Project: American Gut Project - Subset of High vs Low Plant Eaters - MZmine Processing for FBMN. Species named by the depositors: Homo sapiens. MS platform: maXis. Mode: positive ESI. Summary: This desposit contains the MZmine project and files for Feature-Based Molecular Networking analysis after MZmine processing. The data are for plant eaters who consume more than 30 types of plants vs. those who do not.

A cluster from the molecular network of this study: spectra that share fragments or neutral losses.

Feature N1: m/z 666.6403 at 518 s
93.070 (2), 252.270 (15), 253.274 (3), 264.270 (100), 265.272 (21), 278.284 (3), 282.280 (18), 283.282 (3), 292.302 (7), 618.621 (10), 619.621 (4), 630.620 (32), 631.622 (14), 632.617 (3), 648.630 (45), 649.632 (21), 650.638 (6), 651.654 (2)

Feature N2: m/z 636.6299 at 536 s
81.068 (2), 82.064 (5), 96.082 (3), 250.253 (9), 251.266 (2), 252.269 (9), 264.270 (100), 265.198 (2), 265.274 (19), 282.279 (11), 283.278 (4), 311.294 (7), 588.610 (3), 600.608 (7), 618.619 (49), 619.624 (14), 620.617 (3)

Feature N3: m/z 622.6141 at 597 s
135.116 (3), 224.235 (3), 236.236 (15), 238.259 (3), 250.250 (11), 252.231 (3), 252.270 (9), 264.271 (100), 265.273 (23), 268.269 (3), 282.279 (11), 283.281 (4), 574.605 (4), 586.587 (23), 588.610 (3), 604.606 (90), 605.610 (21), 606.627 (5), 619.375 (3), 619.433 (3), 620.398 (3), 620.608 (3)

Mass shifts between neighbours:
N1 vs N2: delta m/z 30.010, +CH2O
N2 vs N3: delta m/z 14.016, +CH2

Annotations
N2: ceramide; Cer 18:1;O2/23:0; C41H81NO3; [M+H]+.
N1: Likely formula C42H83NO4 ([M+H]+, ion C42H84NO4+). Class: Organooxygen compounds.
N3: Head-group and chain ions give ceramide: Cer 18:1;O2/22:0, C40H79NO3, [M+H]+. Double-bond positions are not determined.
